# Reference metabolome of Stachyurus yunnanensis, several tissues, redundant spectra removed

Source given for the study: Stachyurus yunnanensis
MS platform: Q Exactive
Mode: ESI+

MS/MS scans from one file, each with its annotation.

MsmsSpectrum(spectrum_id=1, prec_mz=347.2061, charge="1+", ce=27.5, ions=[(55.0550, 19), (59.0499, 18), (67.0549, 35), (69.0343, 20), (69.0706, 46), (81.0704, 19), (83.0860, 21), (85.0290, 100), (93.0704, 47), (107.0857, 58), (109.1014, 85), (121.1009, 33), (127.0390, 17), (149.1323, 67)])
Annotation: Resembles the [M+H]+ spectrum of 2-(hydroxymethyl)-6-[4-(hydroxymethyl)-1-propan-2-ylcyclohex-3-en-1-yl]oxyoxane-3,4,5-triol (CC(C)C1(OC2OC(CO)C(O)C(O)C2O)CC=C(CO)CC1, m/z 333.1908); the precursor differs by +CH2. 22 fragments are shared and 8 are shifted. Ion C17H31O7+, neutral C17H30O7. The formula is firmer than the structure.
Fragment ions: 149.1323: C11H17+ (C6H14O7 lost) | 127.0390: C6H7O3+ | 121.1009: C9H13+ | 109.1014: C8H13+ | 107.0857: C8H11+ | 93.0704: C7H9+ | 85.0290: C4H5O2+ | 83.0860: C6H11+ | 81.0704: C6H9+ | 69.0706: C5H9+ | 69.0343: C4H5O+ | 67.0549: C5H7+ | 55.0550: C4H7+

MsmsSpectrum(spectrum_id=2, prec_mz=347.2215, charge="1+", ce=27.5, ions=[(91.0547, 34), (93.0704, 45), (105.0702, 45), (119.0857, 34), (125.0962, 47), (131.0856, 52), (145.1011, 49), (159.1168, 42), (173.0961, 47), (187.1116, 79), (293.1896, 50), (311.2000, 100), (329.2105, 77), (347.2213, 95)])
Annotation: Composition C21H31O4+; not identified further.
Possible structures for C21H30O4 [M+H]+ (probability): 15% CC(=O)C1CCC2C3=CC(=O)C4CC(O)C(O)CC4(C)C3CCC12C | 7% CC(=O)C1CCC2C3CC(O)C4=CC(=O)CC(O)C4(C)C3CCC12C | 5% CC(=O)C1CCC2C3C(=O)C=C4CC(O)CCC4(C)C3C(O)CC12C | 73% other
Fragment ions: 347.2213: C21H31O4+ precursor | 329.2105: C21H29O3+ (H2O lost) | 311.2000: C21H27O2+ (2 H2O lost) | 293.1896: C21H25O+ (3 H2O lost) | 187.1116: C13H15O+ (C8H16O3 lost) | 173.0961: C12H13O+ (C9H18O3 lost) | 159.1168: C12H15+ (C9H16O4 lost) | 145.1011: C11H13+ | 131.0856: C10H11+ | 125.0962: C8H13O+ | 119.0857: C9H11+ | 105.0702: C8H9+ | 93.0704: C7H9+ | 91.0547: C7H7+

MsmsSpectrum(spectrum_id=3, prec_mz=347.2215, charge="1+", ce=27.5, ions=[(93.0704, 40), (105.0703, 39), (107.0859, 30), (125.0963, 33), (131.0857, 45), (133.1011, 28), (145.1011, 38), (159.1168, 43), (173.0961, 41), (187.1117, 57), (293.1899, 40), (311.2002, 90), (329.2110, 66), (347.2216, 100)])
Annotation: Composition C21H31O4+; not identified further.
Possible structures for C21H30O4 [M+H]+ (probability): 15% CC(=O)C1CCC2C3=CC(=O)C4CC(O)C(O)CC4(C)C3CCC12C | 7% CC(=O)C1CCC2C3CC(O)C4=CC(=O)CC(O)C4(C)C3CCC12C | 5% CC(=O)C1CCC2C3C(=O)C=C4CC(O)CCC4(C)C3C(O)CC12C | 73% other
Fragment ions: 347.2216: C21H31O4+ precursor | 329.2110: C21H29O3+ (H2O lost) | 311.2002: C21H27O2+ (2 H2O lost) | 293.1899: C21H25O+ (3 H2O lost) | 187.1117: C13H15O+ (C8H16O3 lost) | 173.0961: C12H13O+ (C9H18O3 lost) | 159.1168: C12H15+ (C9H16O4 lost) | 145.1011: C11H13+ | 133.1011: C10H13+ | 131.0857: C10H11+ | 125.0963: C8H13O+ | 107.0859: C8H11+ | 105.0703: C8H9+ | 93.0704: C7H9+

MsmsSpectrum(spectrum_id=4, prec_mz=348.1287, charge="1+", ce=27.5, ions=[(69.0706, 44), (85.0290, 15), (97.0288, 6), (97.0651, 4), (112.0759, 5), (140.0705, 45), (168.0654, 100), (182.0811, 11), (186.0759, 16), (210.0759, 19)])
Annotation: Composition C14H22NO9+; not identified further.
Fragment ions: 210.0759: C10H12NO4+ (C4H10O5 lost) | 186.0759: C8H12NO4+ (C6H10O5 lost) | 182.0811: C9H12NO3+ (C5H10O6 lost) | 168.0654: C8H10NO3+ (C6H12O6 lost) | 140.0705: C7H10NO2+ | 112.0759: C6H10NO+ | 97.0651: C6H9O+ | 97.0288: C5H5O2+ | 85.0290: C4H5O2+ | 69.0706: C5H9+

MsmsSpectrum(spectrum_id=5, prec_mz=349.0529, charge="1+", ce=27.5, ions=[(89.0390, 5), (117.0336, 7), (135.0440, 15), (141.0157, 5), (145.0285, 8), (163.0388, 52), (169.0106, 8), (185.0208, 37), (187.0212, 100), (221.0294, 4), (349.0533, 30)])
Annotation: C14H14NaO9+; most likely C14H14O9 as [M+Na]+. No structure assigned.
Possible structures for C14H14O9 [M+Na]+ (probability): 6% COC(=O)C(OC(=O)C=Cc1ccc(O)c(O)c1)C(O)C(=O)O | 4% O=C(O)CC(O)C(OC(=O)C=Cc1ccc(O)c(O)c1)C(=O)O (in silico) | 90% other
Fragment ions: 349.0533: C14H14NaO9+ precursor | 221.0294: C7H9O8+ (C7H5NaO lost) | 187.0212: C5H8NaO6+ (C9H6O3 lost) | 185.0208: C9H6NaO3+ (C5H8O6 lost) | 169.0106: C5H6NaO5+ (C9H8O4 lost) | 163.0388: C9H7O3+ (C5H7NaO6 lost) | 145.0285: C9H5O2+ | 141.0157: C4H6NaO4+ | 135.0440: C8H7O2+ | 117.0336: C8H5O+ | 89.0390: C7H5+

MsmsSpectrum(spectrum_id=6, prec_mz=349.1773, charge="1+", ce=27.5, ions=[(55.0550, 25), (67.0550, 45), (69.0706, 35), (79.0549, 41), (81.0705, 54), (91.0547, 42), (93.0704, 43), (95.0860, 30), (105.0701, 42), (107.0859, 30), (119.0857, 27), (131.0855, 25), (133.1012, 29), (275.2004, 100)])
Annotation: C18H30KO4+; most likely C18H30O4 as [M+K]+. No structure assigned.
Fragment ions: 275.2004: C18H27O2+ (H3KO2 lost) | 133.1012: C10H13+ | 131.0855: C10H11+ | 119.0857: C9H11+ | 107.0859: C8H11+ | 105.0701: C8H9+ | 95.0860: C7H11+ | 93.0704: C7H9+ | 91.0547: C7H7+ | 81.0705: C6H9+ | 79.0549: C6H7+ | 69.0706: C5H9+ | 67.0550: C5H7+ | 55.0550: C4H7+

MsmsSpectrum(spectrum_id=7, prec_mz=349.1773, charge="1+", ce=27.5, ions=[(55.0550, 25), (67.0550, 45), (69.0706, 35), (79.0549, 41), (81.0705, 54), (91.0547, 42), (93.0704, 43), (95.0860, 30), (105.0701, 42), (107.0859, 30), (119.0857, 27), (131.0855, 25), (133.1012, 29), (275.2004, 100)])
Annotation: C18H30KO4+; most likely C18H30O4 as [M+K]+. No structure assigned.
Fragment ions: 275.2004: C18H27O2+ (H3KO2 lost) | 133.1012: C10H13+ | 131.0855: C10H11+ | 119.0857: C9H11+ | 107.0859: C8H11+ | 105.0701: C8H9+ | 95.0860: C7H11+ | 93.0704: C7H9+ | 91.0547: C7H7+ | 81.0705: C6H9+ | 79.0549: C6H7+ | 69.0706: C5H9+ | 67.0550: C5H7+ | 55.0550: C4H7+

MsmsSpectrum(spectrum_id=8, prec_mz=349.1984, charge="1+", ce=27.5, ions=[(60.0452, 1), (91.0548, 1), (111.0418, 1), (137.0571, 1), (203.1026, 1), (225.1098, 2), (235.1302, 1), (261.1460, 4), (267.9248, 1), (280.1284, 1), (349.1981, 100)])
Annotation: C18H30NaO5+; most likely C18H30O5 as [M+Na]+. No structure assigned.
Fragment ions: 349.1981: C18H30NaO5+ precursor | 261.1460: C14H22NaO3+ (C4H8O2 lost) | 235.1302: C12H20NaO3+ (C6H10O2 lost) | 225.1098: C10H18NaO4+ (C8H12O lost) | 137.0571: C6H10NaO2+ | 111.0418: C4H8NaO2+ | 91.0548: C7H7+

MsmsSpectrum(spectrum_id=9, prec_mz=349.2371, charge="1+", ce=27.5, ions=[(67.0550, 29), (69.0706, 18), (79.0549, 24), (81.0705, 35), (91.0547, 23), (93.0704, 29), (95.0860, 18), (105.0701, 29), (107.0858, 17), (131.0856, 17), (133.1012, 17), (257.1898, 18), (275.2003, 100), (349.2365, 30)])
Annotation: Composition C21H33O4+; not identified further.
Possible structures for C21H34O5 [M+H-H2O]+ (probability): 38% CCC=CCC1C(=O)C=CC1CCCCCCCC(=O)OCC(O)CO | 62% other
Fragment ions: 349.2365: C21H33O4+ precursor | 275.2003: C18H27O2+ (C3H6O2 lost) | 257.1898: C18H25O+ (C3H8O3 lost) | 133.1012: C10H13+ | 131.0856: C10H11+ | 107.0858: C8H11+ | 105.0701: C8H9+ | 95.0860: C7H11+ | 93.0704: C7H9+ | 91.0547: C7H7+ | 81.0705: C6H9+ | 79.0549: C6H7+ | 69.0706: C5H9+ | 67.0550: C5H7+

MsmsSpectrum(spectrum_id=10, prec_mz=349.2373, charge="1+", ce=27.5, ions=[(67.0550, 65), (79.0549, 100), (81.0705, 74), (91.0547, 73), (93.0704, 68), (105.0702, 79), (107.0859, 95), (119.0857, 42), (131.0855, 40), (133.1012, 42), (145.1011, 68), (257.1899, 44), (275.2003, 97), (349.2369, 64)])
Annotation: Composition C21H33O4+; not identified further.
Possible structures for C21H34O5 [M+H-H2O]+ (probability): 38% CCC=CCC1C(=O)C=CC1CCCCCCCC(=O)OCC(O)CO | 62% other
Fragment ions: 349.2369: C21H33O4+ precursor | 275.2003: C18H27O2+ (C3H6O2 lost) | 257.1899: C18H25O+ (C3H8O3 lost) | 145.1011: C11H13+ | 133.1012: C10H13+ | 131.0855: C10H11+ | 119.0857: C9H11+ | 107.0859: C8H11+ | 105.0702: C8H9+ | 93.0704: C7H9+ | 91.0547: C7H7+ | 81.0705: C6H9+ | 79.0549: C6H7+ | 67.0550: C5H7+

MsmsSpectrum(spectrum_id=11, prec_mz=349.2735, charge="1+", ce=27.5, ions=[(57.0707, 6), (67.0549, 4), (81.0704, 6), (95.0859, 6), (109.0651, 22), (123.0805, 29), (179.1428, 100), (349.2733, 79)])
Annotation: Composition C22H37O3+; not identified further.
Fragment ions: 349.2733: C22H37O3+ precursor | 179.1428: C12H19O+ (C10H18O2 lost) | 123.0805: C8H11O+ | 109.0651: C7H9O+ | 95.0859: C7H11+ | 81.0704: C6H9+ | 67.0549: C5H7+ | 57.0707: C4H9+

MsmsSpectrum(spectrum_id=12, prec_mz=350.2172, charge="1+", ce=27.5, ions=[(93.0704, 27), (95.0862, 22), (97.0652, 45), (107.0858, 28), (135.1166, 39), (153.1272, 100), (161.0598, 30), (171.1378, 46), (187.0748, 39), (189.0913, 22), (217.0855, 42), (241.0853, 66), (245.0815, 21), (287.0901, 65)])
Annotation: C16H32NO7+; most likely C16H28O7 as [M+NH4]+. No structure assigned.
Fragment ions: 189.0913: C12H13O2+ (C4H19NO5 lost) | 187.0748: C12H11O2+ (C4H21NO5 lost) | 171.1378: C10H19O2+ (C6H13NO5 lost) | 161.0598: C10H9O2+ (C6H23NO5 lost) | 153.1272: C10H17O+ (C6H15NO6 lost) | 135.1166: C10H15+ | 107.0858: C8H11+ | 97.0652: C6H9O+ | 95.0862: C7H11+ | 93.0704: C7H9+

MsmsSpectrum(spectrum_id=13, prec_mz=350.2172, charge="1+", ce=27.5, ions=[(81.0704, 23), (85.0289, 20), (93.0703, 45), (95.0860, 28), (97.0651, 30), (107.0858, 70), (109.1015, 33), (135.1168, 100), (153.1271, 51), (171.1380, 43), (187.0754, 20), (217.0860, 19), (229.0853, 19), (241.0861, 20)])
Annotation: C16H32NO7+; most likely C16H28O7 as [M+NH4]+. No structure assigned.
Fragment ions: 187.0754: C12H11O2+ (C4H21NO5 lost) | 171.1380: C10H19O2+ (C6H13NO5 lost) | 153.1271: C10H17O+ (C6H15NO6 lost) | 135.1168: C10H15+ | 109.1015: C8H13+ | 107.0858: C8H11+ | 97.0651: C6H9O+ | 95.0860: C7H11+ | 93.0703: C7H9+ | 85.0289: C4H5O2+ | 81.0704: C6H9+

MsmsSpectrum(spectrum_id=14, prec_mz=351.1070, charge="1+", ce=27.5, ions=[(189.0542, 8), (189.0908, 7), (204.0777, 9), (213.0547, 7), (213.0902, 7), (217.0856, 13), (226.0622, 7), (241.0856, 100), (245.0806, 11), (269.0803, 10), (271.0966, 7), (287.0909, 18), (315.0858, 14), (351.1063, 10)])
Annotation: C17H19O8+; most likely C17H18O8 as [M+H]+. No structure assigned.
Fragment ions: 351.1063: C17H19O8+ precursor | 315.0858: C17H15O6+ (2 H2O lost) | 287.0909: C16H15O5+ (CH2O2 + H2O lost) | 271.0966: C16H15O4+ (CH4O4 lost) | 269.0803: C16H13O4+ (CH6O4 lost) | 245.0806: C14H13O4+ (C3H6O4 lost) | 241.0856: C15H13O3+ (C2H6O5 lost) | 217.0856: C13H13O3+ (C4H6O5 lost) | 213.0547: C13H9O3+ (C4H10O5 lost) | 189.0908: C12H13O2+ (C5H6O6 lost) | 189.0542: C11H9O3+ (C6H10O5 lost)

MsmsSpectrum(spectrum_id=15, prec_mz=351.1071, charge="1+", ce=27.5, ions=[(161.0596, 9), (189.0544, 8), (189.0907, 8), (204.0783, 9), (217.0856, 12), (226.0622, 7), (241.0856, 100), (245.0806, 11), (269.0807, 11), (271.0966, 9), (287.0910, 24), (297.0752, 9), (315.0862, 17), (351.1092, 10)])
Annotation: C17H19O8+; most likely C17H18O8 as [M+H]+. No structure assigned.
Fragment ions: 351.1092: C17H19O8+ precursor | 315.0862: C17H15O6+ (2 H2O lost) | 297.0752: C17H13O5+ (3 H2O lost) | 287.0910: C16H15O5+ (CH2O2 + H2O lost) | 271.0966: C16H15O4+ (CH4O4 lost) | 269.0807: C16H13O4+ (CH6O4 lost) | 245.0806: C14H13O4+ (C3H6O4 lost) | 241.0856: C15H13O3+ (C2H6O5 lost) | 217.0856: C13H13O3+ (C4H6O5 lost) | 189.0907: C12H13O2+ (C5H6O6 lost) | 189.0544: C11H9O3+ (C6H10O5 lost) | 161.0596: C10H9O2+ (C7H10O6 lost)

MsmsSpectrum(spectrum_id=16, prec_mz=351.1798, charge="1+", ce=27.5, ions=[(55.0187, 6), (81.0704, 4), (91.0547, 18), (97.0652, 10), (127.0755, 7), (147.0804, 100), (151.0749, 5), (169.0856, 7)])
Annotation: Composition C19H27O6+; not identified further.
Fragment ions: 169.0856: C9H13O3+ (C10H14O3 lost) | 151.0749: C9H11O2+ | 147.0804: C10H11O+ | 127.0755: C7H11O2+ | 97.0652: C6H9O+ | 91.0547: C7H7+ | 81.0704: C6H9+ | 55.0187: C3H3O+

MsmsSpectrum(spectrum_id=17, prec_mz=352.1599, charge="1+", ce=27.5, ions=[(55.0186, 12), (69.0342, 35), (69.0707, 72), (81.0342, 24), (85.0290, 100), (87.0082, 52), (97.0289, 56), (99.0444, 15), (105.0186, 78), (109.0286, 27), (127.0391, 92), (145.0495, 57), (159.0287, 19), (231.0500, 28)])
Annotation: C14H26NO9+; most likely C14H22O9 as [M+NH4]+. No structure assigned.
Possible structures for C14H22O9 [M+NH4]+ (probability): 10% CC(C)=CCOC1OC(COC(=O)CC(=O)O)C(O)C(O)C1O (in silico) | 4% C=CC(C)(C)OC1OC(COC(=O)CC(=O)O)C(O)C(O)C1O (in silico) | 86% other
Fragment ions: 159.0287: C6H7O5+ (C8H19NO4 lost) | 145.0495: C6H9O4+ | 127.0391: C6H7O3+ | 109.0286: C6H5O2+ | 105.0186: C3H5O4+ | 99.0444: C5H7O2+ | 97.0289: C5H5O2+ | 87.0082: C3H3O3+ | 85.0290: C4H5O2+ | 81.0342: C5H5O+ | 69.0707: C5H9+ | 69.0342: C4H5O+ | 55.0186: C3H3O+

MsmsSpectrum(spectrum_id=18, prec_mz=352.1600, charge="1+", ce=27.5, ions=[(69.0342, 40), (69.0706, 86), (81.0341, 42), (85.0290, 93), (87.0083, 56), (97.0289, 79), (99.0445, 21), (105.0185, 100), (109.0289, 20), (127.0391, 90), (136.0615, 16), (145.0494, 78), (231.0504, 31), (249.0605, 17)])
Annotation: C14H26NO9+; most likely C14H22O9 as [M+NH4]+. No structure assigned.
Fragment ions: 249.0605: C9H13O8+ (C5H13NO lost) | 145.0494: C6H9O4+ | 127.0391: C6H7O3+ | 109.0289: C6H5O2+ | 105.0185: C3H5O4+ | 99.0445: C5H7O2+ | 97.0289: C5H5O2+ | 87.0083: C3H3O3+ | 85.0290: C4H5O2+ | 81.0341: C5H5O+ | 69.0706: C5H9+ | 69.0342: C4H5O+

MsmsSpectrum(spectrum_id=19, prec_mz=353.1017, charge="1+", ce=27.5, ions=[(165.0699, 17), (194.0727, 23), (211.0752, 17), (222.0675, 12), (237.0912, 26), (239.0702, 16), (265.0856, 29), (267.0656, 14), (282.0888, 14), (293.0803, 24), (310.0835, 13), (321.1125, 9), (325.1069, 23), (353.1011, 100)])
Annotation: Composition C20H17O6+; not identified further.
Possible structures for C20H16O6 [M+H]+ (probability): 15% COc1cc(-c2oc3c(OC)cc(C=CC=O)cc3c2C=O)ccc1O | 85% other
Fragment ions: 353.1011: C20H17O6+ precursor | 325.1069: C19H17O5+ (CO lost) | 310.0835: C18H14O5+• | 293.0803: C18H13O4+ (C2H4O2 lost) | 282.0888: C17H14O4+• | 267.0656: C16H11O4+ (C4H6O2 lost) | 265.0856: C17H13O3+ (C3H4O3 lost) | 239.0702: C15H11O3+ (C5H6O3 lost) | 237.0912: C16H13O2+ (C4H4O4 lost) | 222.0675: C15H10O2+• | 211.0752: C14H11O2+ (C6H6O4 lost) | 194.0727: C14H10O+• | 165.0699: C13H9+ (C7H8O6 lost)

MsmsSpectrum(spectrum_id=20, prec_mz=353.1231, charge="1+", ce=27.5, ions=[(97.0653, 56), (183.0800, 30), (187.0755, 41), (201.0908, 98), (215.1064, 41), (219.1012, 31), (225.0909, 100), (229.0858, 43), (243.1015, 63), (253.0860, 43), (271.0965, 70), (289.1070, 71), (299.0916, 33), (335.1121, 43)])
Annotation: Composition C17H21O8+; not identified further.
Fragment ions: 335.1121: C17H19O7+ (H2O lost) | 299.0916: C17H15O5+ (3 H2O lost) | 289.1070: C16H17O5+ (CH2O2 + H2O lost) | 271.0965: C16H15O4+ (CH6O4 lost) | 253.0860: C16H13O3+ (CH8O5 lost) | 243.1015: C15H15O3+ (C2H6O5 lost) | 229.0858: C14H13O3+ (C3H8O5 lost) | 225.0909: C15H13O2+ (C2H8O6 lost) | 219.1012: C13H15O3+ (C4H6O5 lost) | 215.1064: C14H15O2+ (C3H6O6 lost) | 201.0908: C13H13O2+ (C4H8O6 lost) | 187.0755: C12H11O2+ (C5H10O6 lost) | 183.0800: C13H11O+ (C4H10O7 lost) | 97.0653: C6H9O+
